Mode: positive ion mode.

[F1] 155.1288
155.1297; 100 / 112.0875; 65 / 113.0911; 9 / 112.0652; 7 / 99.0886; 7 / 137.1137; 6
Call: Likely formula C7H14N4 ([M+H]+, ion C7H15N4+). Estimated probability 0.91. RT 0.3 min.
Fragment ions: 155.1297: precursor | 112.0875: C5H10N3+ (loss of C2H5N)

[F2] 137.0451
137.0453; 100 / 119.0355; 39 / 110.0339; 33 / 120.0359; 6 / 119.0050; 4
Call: Likely formula C5H4N4O ([M+H]+, ion C5H5N4O+). Estimated probability 1.00. RT 0.4 min.
Fragment ions: 137.0453: precursor | 119.0355: C5H3N4+ (loss of H2O) | 110.0339: C4H4N3O+ (loss of HCN)
Ranked candidates for C5H4N4O [M+H]+: Allopurinol, Oc1ncnc2n[nH]cc12: 32% | Hypoxanthine, Oc1ncnc2nc[nH]c12: 10% | 2-Hydroxypurine, O=c1ncc2[nH]cnc2[nH]1: 4% | 3,4-dihydroimidazo[4,5-b]pyrazin-5-one, O=c1cnc2nc[nH]c2[nH]1: 4% | none of these: 50%

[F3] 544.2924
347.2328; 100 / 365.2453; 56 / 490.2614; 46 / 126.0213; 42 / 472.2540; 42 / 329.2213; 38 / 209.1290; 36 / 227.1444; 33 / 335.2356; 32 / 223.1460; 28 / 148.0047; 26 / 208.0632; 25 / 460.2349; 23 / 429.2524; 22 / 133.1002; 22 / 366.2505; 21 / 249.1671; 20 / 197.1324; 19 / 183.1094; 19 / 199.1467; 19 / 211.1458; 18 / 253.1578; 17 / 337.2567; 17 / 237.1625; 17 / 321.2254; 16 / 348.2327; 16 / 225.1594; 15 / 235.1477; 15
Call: Likely formula C27H45NO8S ([M+H]+, ion C27H46NO8S+). Class: Steroids and steroid derivatives. Estimated probability 0.91. RT 3.5 min.
Fragment ions: 490.2614: C27H40NO5S+ (loss of 3 H2O) | 472.2540: C27H38NO4S+ (loss of H8O4) | 460.2349: C22H38NO7S+ (loss of C5H8O) | 429.2524: C19H41O8S+ (loss of C8H5N) | 365.2453: C25H33O2+ (loss of C2H13NO6S) | 347.2328: C25H31O+ (loss of C2H15NO7S) | 335.2356: C24H31O+ | 253.1578: C18H21O+ | 237.1625: C18H21+ | 235.1477: C18H19+ | 223.1460: C17H19+ | 211.1458: C16H19+ | 208.0632: C7H14NO4S+ | 199.1467: C15H19+ | 197.1324: C15H17+ | 148.0047: C4H6NO3S+ | 133.1002: C10H13+ | 126.0213: C2H8NO3S+

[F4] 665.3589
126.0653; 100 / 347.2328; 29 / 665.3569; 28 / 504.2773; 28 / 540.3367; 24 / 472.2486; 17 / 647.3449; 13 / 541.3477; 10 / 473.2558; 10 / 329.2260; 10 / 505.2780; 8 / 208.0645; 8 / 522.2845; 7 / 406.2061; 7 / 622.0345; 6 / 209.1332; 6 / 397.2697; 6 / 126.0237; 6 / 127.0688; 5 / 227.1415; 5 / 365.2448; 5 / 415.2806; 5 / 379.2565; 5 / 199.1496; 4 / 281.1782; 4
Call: Formula only (level 4): C39H47F3N2O4, [M+H]+. RT 3.9 min.
Fragment ions: 665.3569: precursor | 647.3449: C39H46F3N2O3+ (loss of H2O) | 199.1496: C12H20FO+

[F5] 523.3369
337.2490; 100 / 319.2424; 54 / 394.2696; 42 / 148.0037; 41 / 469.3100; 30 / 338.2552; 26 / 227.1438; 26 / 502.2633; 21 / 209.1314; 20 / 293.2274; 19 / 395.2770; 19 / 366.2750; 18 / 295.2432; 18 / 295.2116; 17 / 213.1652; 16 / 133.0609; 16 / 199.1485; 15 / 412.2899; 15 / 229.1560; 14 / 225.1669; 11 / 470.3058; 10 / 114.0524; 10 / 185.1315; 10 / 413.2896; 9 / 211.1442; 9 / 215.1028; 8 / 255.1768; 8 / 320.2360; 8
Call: Ion formula probably C28H47N2O7+. Class: Steroids and steroid derivatives. Estimated probability 0.87. RT 4.4 min.
Fragment ions: 470.3058: C25H44NO7+ (loss of C3H3N) | 413.2896: C23H41O6+ (loss of C5H6N2O) | 337.2490: C19H33N2O3+ (loss of C9H14O4) | 295.2432: C22H31+ | 295.2116: C14H31O6+ | 227.1438: C16H19O+ | 215.1028: C9H15N2O4+ | 213.1652: C16H21+ | 211.1442: C11H19N2O2+ | 209.1314: C16H17+ | 199.1485: C15H19+ | 185.1315: C14H17+ | 133.0609: C4H9N2O3+

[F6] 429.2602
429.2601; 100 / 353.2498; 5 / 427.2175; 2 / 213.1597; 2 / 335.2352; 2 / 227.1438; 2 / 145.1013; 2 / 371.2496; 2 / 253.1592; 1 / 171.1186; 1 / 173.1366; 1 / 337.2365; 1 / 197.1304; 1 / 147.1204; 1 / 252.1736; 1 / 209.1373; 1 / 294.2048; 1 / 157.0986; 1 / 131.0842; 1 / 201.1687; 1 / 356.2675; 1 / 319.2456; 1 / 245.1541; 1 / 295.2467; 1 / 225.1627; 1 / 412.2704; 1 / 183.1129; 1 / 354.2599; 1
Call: Composition C24H38NaO5+; not identified further. Estimated probability 0.94. RT 4.7 min.
Fragment ions: 429.2601: precursor | 353.2498: C24H33O2+ (loss of H5NaO3) | 319.2456: C17H35O5+ (loss of C7H3Na) | 245.1541: C16H21O2+ (loss of C8H17NaO3) | 227.1438: C16H19O+ | 209.1373: C9H21O5+ | 145.1013: C11H13+

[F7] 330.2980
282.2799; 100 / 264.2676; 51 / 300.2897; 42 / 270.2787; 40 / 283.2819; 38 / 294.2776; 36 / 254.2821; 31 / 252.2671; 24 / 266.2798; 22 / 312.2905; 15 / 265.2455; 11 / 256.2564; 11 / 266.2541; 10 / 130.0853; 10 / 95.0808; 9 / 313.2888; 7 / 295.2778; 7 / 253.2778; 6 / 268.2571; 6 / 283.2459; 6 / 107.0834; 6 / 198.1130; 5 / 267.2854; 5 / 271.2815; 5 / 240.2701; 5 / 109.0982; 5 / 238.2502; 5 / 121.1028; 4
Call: Composition C19H40NO3+; not identified further. Estimated probability 0.98. RT 5.5 min.
Fragment ions: 312.2905: C19H38NO2+ (loss of H2O) | 300.2897: C18H38NO2+ (loss of CH2O) | 294.2776: C19H36NO+ (loss of 2 H2O) | 282.2799: C18H36NO+ (loss of CH4O2) | 270.2787: C17H36NO+ (loss of C2H4O2) | 264.2676: C18H34N+ (loss of CH6O3) | 254.2821: C17H36N+ (loss of C2H4O3) | 252.2671: C17H34N+ (loss of C2H6O3) | 240.2701: C16H34N+ (loss of C3H6O3) | 238.2502: C16H32N+ (loss of C3H8O3) | 130.0853: C6H12NO2+

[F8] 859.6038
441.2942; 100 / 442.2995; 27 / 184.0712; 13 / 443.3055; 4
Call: Composition C52H84NaO8+; not identified further. Class: Benzene and substituted derivatives. Estimated probability 0.99. RT 8.6 min.
Fragment ions: 441.2942: C26H42NaO4+

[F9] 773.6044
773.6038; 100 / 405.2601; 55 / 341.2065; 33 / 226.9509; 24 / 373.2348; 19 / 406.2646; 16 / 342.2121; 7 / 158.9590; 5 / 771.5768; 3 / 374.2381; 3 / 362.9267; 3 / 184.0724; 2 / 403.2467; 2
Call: Unknown. RT 10.0 min.

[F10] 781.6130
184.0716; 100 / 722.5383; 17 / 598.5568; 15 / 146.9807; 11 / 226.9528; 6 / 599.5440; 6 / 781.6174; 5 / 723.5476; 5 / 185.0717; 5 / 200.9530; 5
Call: Composition C43H87N2NaO6P+; not identified further. Class: Sphingolipids. Estimated probability 0.96. RT 12.2 min.
Fragment ions: 781.6174: precursor | 722.5383: C40H78NNaO6P+ (loss of C3H9N)

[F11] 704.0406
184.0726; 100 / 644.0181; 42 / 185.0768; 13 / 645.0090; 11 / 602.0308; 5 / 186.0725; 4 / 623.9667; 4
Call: Formula only (level 4): C19H21ClF3N3O20, [M+H]+. RT 12.6 min.
Fragment ions: 645.0090: C17H17ClF3N2O19+ (loss of C2H5NO) | 644.0181: C17H18ClF3N3O18+ (loss of C2H4O2)

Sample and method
Source given for the study: animalia
Mass spectrometer: maXis
Preparation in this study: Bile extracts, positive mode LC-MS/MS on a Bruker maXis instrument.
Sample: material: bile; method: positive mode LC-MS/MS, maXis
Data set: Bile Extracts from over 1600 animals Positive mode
Keywords: Bile Acids, Animals, Bile Salts
